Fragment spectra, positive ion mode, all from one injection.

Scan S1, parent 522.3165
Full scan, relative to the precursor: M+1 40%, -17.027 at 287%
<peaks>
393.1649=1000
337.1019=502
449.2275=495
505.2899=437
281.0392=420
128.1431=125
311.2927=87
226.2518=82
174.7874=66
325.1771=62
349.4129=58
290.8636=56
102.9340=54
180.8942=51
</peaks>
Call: Formula only (level 4): ion C27H44N3O7+; adduct uncertain. RT = 4.6 min Energy setting: 35.
Peak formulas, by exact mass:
- 128.1431 C8H18N+
- 226.2518 C15H32N+
- 281.0392 C11H9N2O7+
- 311.2927 C20H39O2+
- 337.1019 C15H17N2O7+ loss of C12H27N
- 393.1649 C19H25N2O7+ loss of C8H19N
- 449.2275 C23H33N2O7+ loss of C4H11N
- 505.2899 C27H41N2O7+ loss of NH3

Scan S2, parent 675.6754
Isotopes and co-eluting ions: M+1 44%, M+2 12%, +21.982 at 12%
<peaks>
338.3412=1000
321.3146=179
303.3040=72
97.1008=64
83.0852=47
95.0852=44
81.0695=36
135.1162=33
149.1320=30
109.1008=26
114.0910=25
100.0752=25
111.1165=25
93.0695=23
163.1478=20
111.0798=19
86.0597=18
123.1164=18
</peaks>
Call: The ion is C44H87N2O2+. RT = 4.6 min Energy setting: 35.
Peak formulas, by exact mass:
- 83.0852 C6H11+
- 95.0852 C7H11+
- 97.1008 C7H13+
- 303.3040 C22H39+
- 321.3146 C22H41O+
- 338.3412 C22H44NO+

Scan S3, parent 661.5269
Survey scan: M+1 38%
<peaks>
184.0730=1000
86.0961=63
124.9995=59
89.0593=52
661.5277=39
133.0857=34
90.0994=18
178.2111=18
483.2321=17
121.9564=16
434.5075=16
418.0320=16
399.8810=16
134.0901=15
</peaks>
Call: sphingomyelin; SM 31:1;O2; C36H73N2O6P; [M+H]+. RT = 4.7 min Energy setting: 35.
Peak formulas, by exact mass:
- 86.0961 C5H12N+
- 124.9995 C2H6O4P+
- 184.0730 C5H15NO4P+
- 661.5277 precursor

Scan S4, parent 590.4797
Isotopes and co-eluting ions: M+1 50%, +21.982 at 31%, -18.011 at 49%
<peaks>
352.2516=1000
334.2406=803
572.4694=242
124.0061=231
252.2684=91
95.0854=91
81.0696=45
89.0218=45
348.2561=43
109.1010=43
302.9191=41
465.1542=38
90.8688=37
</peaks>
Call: C33H68NO5S+; most likely C33H67NO5S as [M+H]+. No structure assigned. Likely class: Fatty Acyls. RT = 4.8 min Energy setting: 35.
Structure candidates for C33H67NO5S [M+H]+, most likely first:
- 2-(hexadecanoylamino)-3-hydroxyheptadecane-1-sulfonic acid, CCCCCCCCCCCCCCCC(=O)NC(CS(=O)(=O)O)C(O)CCCCCCCCCCCCCC 13%
- CC(C)CCCCCCCCCCCCC(=O)NC(CS(=O)(=O)O)C(O)CCCCCCCCCCCC(C)C (in silico) 3%
- something else 84%
Peak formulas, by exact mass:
- 81.0696 C6H9+
- 95.0854 C7H11+
- 109.1010 C8H13+
- 124.0061 C2H6NO3S+
- 252.2684 C17H34N+
- 334.2406 C17H36NO3S+
- 348.2561 C18H38NO3S+
- 352.2516 C17H38NO4S+
- 572.4694 C33H66NO4S+ loss of H2O

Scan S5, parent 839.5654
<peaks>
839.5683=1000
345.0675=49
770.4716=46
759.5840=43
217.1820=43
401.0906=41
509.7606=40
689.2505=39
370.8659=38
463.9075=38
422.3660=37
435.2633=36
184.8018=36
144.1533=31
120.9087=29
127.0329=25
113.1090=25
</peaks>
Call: Not annotated. RT = 4.8 min Energy setting: 35.

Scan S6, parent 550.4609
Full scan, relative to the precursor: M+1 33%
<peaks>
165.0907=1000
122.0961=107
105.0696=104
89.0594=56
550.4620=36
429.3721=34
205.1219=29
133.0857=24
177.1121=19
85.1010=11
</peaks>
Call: Tentative composition C37H60NO2+. RT = 4.9 min Energy setting: 35.
Peak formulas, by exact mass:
- 105.0696 C8H9+
- 122.0961 C8H12N+
- 165.0907 C10H13O2+
- 550.4620 precursor

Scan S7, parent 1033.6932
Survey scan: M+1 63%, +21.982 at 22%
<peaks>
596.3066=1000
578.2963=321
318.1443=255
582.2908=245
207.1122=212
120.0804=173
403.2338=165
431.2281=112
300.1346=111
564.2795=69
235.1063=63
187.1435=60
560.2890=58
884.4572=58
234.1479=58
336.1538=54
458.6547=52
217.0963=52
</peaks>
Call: Unassigned. RT = 5.0 min Energy setting: 35.

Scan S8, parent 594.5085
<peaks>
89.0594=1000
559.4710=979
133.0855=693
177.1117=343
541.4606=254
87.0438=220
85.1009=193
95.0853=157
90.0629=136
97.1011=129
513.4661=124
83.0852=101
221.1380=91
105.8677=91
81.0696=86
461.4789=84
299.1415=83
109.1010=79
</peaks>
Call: C36H68NO5+; most likely C36H64O5 as [M+NH4]+. No structure assigned. RT = 5.1 min Energy setting: 35.
Peak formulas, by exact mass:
- 81.0696 C6H9+
- 83.0852 C6H11+
- 85.1009 C6H13+
- 87.0438 C4H7O2+
- 95.0853 C7H11+
- 97.1011 C7H13+
- 109.1010 C8H13+
- 513.4661 C35H61O2+ loss of CH7NO3
- 541.4606 C36H61O3+ loss of 2 H2O + NH3
- 559.4710 C36H63O4+ loss of H2O + NH3

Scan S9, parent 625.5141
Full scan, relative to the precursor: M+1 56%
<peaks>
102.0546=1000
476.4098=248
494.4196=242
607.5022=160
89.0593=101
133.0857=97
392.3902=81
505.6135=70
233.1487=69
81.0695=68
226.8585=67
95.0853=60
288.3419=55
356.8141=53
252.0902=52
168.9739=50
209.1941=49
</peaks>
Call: Tentative composition C36H69N2O6+. RT = 5.3 min Energy setting: 35.
Peak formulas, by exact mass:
- 81.0695 C6H9+
- 95.0853 C7H11+
- 102.0546 C4H8NO2+
- 233.1487 C10H21N2O4+
- 476.4098 C30H54NO3+ loss of C6H15NO3
- 494.4196 C30H56NO4+ loss of C6H13NO2
- 607.5022 C36H67N2O5+ loss of H2O

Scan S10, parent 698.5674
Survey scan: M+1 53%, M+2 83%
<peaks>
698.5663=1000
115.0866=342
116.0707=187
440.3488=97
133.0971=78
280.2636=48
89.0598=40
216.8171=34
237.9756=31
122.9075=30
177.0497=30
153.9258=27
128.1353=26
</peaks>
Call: C39H76N3O7+; most likely C39H75N3O7 as [M+H]+. No structure assigned. RT = 5.4 min Energy setting: 35.
Structure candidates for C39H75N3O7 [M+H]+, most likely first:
- CC(C)CCCCCCCCCCCC(CC(=O)NCC(=O)NC(CCCN)C(=O)O)OC(=O)CC(O)CCCCCCCCCC(C)C (in silico) 20%
- CC(C)CCCCCCCCCCCC(CC(=O)NCC(=O)NC(CCCN)C(=O)O)OC(=O)C(O)CCCCCCCCCCC(C)C 8%
- something else 72%
Peak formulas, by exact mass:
- 115.0866 C5H11N2O+
- 116.0707 C5H10NO2+
- 177.0497 C5H9N2O5+
- 280.2636 C18H34NO+
- 698.5663 precursor

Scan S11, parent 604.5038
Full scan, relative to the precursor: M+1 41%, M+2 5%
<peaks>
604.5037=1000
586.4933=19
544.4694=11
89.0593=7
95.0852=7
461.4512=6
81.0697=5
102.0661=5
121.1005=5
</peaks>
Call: Ion C36H66N3O4+; neutral C36H65N3O4, RDBE 6; structure open. RT = 5.5 min Energy setting: 35.
Peak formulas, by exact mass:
- 81.0697 C6H9+
- 95.0852 C7H11+
- 102.0661 C3H8N3O+
- 121.1005 C9H13+
- 544.4694 C35H62NO3+ loss of CH4N2O
- 586.4933 C36H64N3O3+ loss of H2O
- 604.5037 precursor

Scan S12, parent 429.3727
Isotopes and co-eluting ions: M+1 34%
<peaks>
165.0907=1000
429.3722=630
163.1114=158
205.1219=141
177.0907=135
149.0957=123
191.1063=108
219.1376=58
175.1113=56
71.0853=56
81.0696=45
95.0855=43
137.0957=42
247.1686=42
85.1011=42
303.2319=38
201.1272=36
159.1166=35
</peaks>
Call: The ion is C29H49O2+. Likely class: Prenol lipids. RT = 5.5 min Energy setting: 35.
Peak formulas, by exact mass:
- 71.0853 C5H11+
- 81.0696 C6H9+
- 85.1011 C6H13+
- 95.0855 C7H11+
- 137.0957 C9H13O+
- 149.0957 C10H13O+
- 163.1114 C11H15O+
- 165.0907 C10H13O2+
- 175.1113 C12H15O+
- 177.0907 C11H13O2+
- 191.1063 C12H15O2+
- 205.1219 C13H17O2+
- 219.1376 C14H19O2+
- 247.1686 C16H23O2+ loss of C13H26
- 429.3722 precursor

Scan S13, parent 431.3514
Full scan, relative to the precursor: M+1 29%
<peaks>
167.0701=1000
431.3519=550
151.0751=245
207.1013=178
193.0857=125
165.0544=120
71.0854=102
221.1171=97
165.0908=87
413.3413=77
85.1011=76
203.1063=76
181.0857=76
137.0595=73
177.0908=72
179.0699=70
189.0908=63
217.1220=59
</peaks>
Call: The ion is C28H47O3+. Likely class: Prenol lipids. RT = 5.6 min Energy setting: 35.
Peak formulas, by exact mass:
- 71.0854 C5H11+
- 85.1011 C6H13+
- 137.0595 C8H9O2+
- 151.0751 C9H11O2+
- 165.0544 C9H9O3+
- 165.0908 C10H13O2+
- 167.0701 C9H11O3+
- 177.0908 C11H13O2+
- 179.0699 C10H11O3+
- 181.0857 C10H13O3+
- 189.0908 C12H13O2+
- 193.0857 C11H13O3+
- 203.1063 C13H15O2+
- 207.1013 C12H15O3+
- 217.1220 C14H17O2+
- 221.1171 C13H17O3+
- 413.3413 C28H45O2+ loss of H2O
- 431.3519 precursor

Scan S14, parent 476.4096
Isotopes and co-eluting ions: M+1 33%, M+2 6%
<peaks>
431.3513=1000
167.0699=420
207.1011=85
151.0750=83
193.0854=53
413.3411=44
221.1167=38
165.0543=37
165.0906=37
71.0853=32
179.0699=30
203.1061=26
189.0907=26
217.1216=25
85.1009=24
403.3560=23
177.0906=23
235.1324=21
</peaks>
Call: Formula C30H53NO3 ([M+H]+), rings plus double bonds: 5. No structure assigned. RT = 5.6 min Energy setting: 35.
Peak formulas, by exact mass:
- 151.0750 C9H11O2+
- 167.0699 C9H11O3+
- 193.0854 C11H13O3+
- 207.1011 C12H15O3+
- 413.3411 C28H45O2+ loss of C2H9NO
- 431.3513 C28H47O3+ loss of C2H7N

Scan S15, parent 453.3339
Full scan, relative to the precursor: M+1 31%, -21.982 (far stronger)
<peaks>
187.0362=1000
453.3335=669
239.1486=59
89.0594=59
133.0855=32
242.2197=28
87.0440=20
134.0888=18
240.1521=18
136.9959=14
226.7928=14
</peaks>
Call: The ion is C28H46NaO3+. Another ion of the same compound would help confirm this. RT = 5.6 min Energy setting: 35.
Peak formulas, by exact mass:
- 187.0362 C9H8NaO3+
- 453.3335 precursor

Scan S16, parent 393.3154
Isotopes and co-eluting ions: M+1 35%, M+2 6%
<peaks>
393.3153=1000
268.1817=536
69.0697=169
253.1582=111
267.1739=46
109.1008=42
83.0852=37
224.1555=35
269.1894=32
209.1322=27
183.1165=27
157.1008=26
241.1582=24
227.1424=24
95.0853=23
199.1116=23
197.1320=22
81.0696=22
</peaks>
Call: The ion is C28H41O+. RT = 5.7 min Energy setting: 35.
Peak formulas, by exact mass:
- 69.0697 C5H9+
- 81.0696 C6H9+
- 83.0852 C6H11+
- 95.0853 C7H11+
- 109.1008 C8H13+
- 157.1008 C12H13+
- 183.1165 C14H15+
- 197.1320 C15H17+ loss of C13H24O
- 199.1116 C14H15O+ loss of C14H26
- 209.1322 C16H17+ loss of C12H24O
- 227.1424 C16H19O+ loss of C12H22
- 241.1582 C17H21O+ loss of C11H20
- 253.1582 C18H21O+ loss of C10H20
- 267.1739 C19H23O+ loss of C9H18
- 268.1817 C19H24O+•
- 269.1894 C19H25O+ loss of C9H16
- 393.3153 precursor

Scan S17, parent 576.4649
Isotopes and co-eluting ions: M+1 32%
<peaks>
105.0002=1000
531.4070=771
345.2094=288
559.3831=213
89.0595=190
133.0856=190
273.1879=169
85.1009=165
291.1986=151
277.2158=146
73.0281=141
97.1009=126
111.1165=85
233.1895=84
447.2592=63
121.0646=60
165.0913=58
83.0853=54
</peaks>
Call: C32H66NO5S+; most likely C32H62O5S as [M+NH4]+. No structure assigned. Likely class: Carboxylic acids and derivatives. RT = 5.7 min Energy setting: 35.
Peak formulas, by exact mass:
- 73.0281 C3H5O2+
- 83.0853 C6H11+
- 85.1009 C6H13+
- 97.1009 C7H13+
- 105.0002 C3H5O2S+
- 111.1165 C8H15+
- 121.0646 C8H9O+
- 165.0913 C10H13O2+
- 233.1895 C16H25O+
- 273.1879 C15H29O2S+
- 277.2158 C18H29O2+
- 291.1986 C15H31O3S+
- 531.4070 C30H59O5S+ loss of C2H7N

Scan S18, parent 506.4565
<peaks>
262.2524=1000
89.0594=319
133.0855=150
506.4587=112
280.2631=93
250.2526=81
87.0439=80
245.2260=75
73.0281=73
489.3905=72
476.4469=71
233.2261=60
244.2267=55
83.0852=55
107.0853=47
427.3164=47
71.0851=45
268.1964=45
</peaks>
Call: C32H60NO3+; most likely C32H59NO3 as [M+H]+. No structure assigned. RT = 5.7 min Energy setting: 35.
Peak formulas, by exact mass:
- 71.0851 C5H11+
- 73.0281 C3H5O2+
- 83.0852 C6H11+
- 87.0439 C4H7O2+
- 107.0853 C8H11+
- 233.2261 C17H29+
- 244.2267 C14H30NO2+
- 245.2260 C18H29+
- 250.2526 C17H32N+
- 262.2524 C18H32N+
- 280.2631 C18H34NO+
- 506.4587 precursor

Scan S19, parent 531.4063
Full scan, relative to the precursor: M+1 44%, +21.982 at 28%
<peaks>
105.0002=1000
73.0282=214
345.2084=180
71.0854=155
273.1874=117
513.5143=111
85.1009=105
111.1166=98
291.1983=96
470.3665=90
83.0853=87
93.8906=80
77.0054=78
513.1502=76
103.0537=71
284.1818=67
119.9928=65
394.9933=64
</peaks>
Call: C30H59O5S+; most likely C30H58O5S as [M+H]+. No structure assigned. Likely class: Carboxylic acids and derivatives. RT = 5.7 min Energy setting: 35.
Structure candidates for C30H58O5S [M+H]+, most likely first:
- Didodecyl 3,3'-sulphinylbispropionate, CCCCCCCCCCCCOC(=O)CC[S+]([O-])CCC(=O)OCCCCCCCCCCCC 30%
- CCCCCCCCCCCCOC(=O)CCSCCC(=O)OCCCCCCC(O)CCCCC 4%
- CCCCCCCCCCCCOC(=O)CCSCC(O)C(=O)OCCCCCCCCCCCC 3%
- CCCCCCCCCCCCOC(=O)CCSCCC(=O)OCCCCCCCCCCCCO (in silico) 3%
- something else 60%
Peak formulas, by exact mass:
- 71.0854 C5H11+
- 73.0282 C3H5O2+
- 77.0054 C2H5OS+
- 83.0853 C6H11+
- 85.1009 C6H13+
- 103.0537 C8H7+
- 105.0002 C3H5O2S+
- 111.1166 C8H15+
- 273.1874 C15H29O2S+
- 291.1983 C15H31O3S+
- 345.2084 C18H33O4S+ loss of C12H26O

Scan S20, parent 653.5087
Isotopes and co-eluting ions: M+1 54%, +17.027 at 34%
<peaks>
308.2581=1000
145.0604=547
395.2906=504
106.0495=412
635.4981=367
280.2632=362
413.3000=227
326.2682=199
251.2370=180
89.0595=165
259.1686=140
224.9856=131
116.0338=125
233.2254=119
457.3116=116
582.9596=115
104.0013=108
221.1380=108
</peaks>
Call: The ion is C37H69N2O7+. Likely class: Carboxylic acids and derivatives. RT = 5.7 min Energy setting: 35.
Peak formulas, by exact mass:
- 106.0495 C3H8NO3+
- 116.0338 C4H6NO3+
- 145.0604 C5H9N2O3+
- 233.2254 C17H29+
- 251.2370 C17H31O+
- 259.1686 C17H23O2+
- 280.2632 C18H34NO+
- 308.2581 C19H34NO2+
- 326.2682 C19H36NO3+
- 395.2906 C22H39N2O4+
- 413.3000 C22H41N2O5+
- 635.4981 C37H67N2O6+ loss of H2O

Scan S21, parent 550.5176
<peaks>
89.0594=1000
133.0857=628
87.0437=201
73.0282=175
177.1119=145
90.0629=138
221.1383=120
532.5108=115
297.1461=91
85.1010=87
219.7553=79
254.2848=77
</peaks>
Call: The ion is C35H68NO3+. RT = 5.8 min Energy setting: 35.
Peak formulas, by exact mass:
- 73.0282 C3H5O2+
- 85.1010 C6H13+
- 87.0437 C4H7O2+

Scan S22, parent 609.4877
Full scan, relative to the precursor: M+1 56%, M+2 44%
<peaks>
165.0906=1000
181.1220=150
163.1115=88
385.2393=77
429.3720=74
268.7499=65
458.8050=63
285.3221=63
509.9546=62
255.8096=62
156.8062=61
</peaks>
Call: The ion is C40H65O4+. RT = 5.9 min Energy setting: 35.
Peak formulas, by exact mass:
- 163.1115 C11H15O+
- 165.0906 C10H13O2+
- 181.1220 C11H17O2+
- 429.3720 C29H49O2+ loss of C11H16O2

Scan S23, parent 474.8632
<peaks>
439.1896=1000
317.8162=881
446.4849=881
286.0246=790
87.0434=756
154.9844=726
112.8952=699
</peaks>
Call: Unknown. RT = 5.9 min Energy setting: 35.

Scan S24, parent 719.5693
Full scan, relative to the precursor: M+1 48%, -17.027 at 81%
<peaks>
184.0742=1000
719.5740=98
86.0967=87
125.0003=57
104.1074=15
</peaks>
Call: C39H80N2O7P+; most likely C39H79N2O7P as [M+H]+. No structure assigned. RT = 6.1 min Energy setting: 35.
Peak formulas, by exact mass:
- 86.0967 C5H12N+
- 125.0003 C2H6O4P+
- 184.0742 C12H10NO+
- 719.5740 precursor

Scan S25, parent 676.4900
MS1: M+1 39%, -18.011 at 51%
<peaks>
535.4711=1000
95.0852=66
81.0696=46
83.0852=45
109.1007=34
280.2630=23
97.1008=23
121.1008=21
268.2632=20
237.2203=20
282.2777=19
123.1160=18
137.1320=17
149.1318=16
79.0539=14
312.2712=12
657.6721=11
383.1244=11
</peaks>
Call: Level 3: PE 31:1 | C36H70NO8P | [M+H]+. RT = 6.1 min Energy setting: 35.
Peak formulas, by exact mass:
- 81.0696 C6H9+
- 83.0852 C6H11+
- 95.0852 C7H11+
- 535.4711 C34H63O4+ loss of C2H8NO4P

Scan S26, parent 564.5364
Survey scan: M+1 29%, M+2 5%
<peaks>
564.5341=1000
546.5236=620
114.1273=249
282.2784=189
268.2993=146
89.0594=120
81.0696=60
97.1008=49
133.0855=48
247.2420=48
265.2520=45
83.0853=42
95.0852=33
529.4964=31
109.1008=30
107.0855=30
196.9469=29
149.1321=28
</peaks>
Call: The ion is C36H70NO3+. RT = 6.1 min Energy setting: 35.
Peak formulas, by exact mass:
- 81.0696 C6H9+
- 83.0853 C6H11+
- 95.0852 C7H11+
- 97.1008 C7H13+
- 107.0855 C8H11+
- 109.1008 C8H13+
- 114.1273 C7H16N+
- 149.1321 C11H17+
- 247.2420 C18H31+
- 265.2520 C18H33O+
- 268.2993 C18H38N+
- 282.2784 C18H36NO+
- 529.4964 C36H65O2+ loss of H2O + NH3
- 546.5236 C36H68NO2+ loss of H2O
- 564.5341 precursor

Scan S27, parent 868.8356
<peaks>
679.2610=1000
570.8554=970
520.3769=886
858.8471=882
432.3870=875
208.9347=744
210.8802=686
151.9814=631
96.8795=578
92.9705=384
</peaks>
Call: Unknown. RT = 6.1 min Energy setting: 35.

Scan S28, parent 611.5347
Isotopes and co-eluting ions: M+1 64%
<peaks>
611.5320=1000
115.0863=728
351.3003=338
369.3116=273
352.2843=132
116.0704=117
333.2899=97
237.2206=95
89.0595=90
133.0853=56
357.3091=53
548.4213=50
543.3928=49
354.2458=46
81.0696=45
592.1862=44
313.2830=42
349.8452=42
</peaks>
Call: C36H71N2O5+; most likely C36H70N2O5 as [M+H]+. No structure assigned. Likely class: Carboxylic acids and derivatives. RT = 6.2 min Energy setting: 35.
Structure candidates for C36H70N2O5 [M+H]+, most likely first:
- CCCCCCCCCCCCCC(CC(=O)NC(CCCN)C(=O)O)OC(=O)CCCCCCCCCCCC(C)C (in silico) 8%
- CCCCCCCCCCCCCCC(=O)OC(CCCCCCCCCCCCC)CC(=O)NC(CCCN)C(=O)O (in silico) 3%
- CC(C)CCCCCCCCCCCC(=O)OC(CCCCCCCCCCC(C)C)CC(=O)NC(CCCN)C(=O)O (in silico) 3%
- something else 86%
Peak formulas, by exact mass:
- 81.0696 C6H9+
- 115.0863 C5H11N2O+
- 116.0704 C5H10NO2+
- 237.2206 C16H29O+
- 313.2830 C18H37N2O2+
- 333.2899 C21H37N2O+
- 351.3003 C21H39N2O2+
- 352.2843 C21H38NO3+
- 357.3091 C20H41N2O3+
- 611.5320 precursor

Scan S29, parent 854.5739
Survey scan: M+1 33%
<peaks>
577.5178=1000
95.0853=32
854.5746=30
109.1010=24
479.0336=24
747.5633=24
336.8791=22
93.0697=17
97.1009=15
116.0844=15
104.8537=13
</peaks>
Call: Level 3: PI 34:1 | C43H81O13P | [M+NH4]+. Sum composition; the individual chains are not resolved. RT = 6.2 min Energy setting: 35.
Peak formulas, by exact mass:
- 577.5178 C37H69O4+
- 854.5746 precursor

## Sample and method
Organism or sample type: Homo sapiens
MS platform: Obitrap ID-X Tribrid
Clinical group: deceased body donor
Method: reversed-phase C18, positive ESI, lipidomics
Material: tibial bone
Time: 219 days post-mortem
Decomposition stage: Skeletonised
Project: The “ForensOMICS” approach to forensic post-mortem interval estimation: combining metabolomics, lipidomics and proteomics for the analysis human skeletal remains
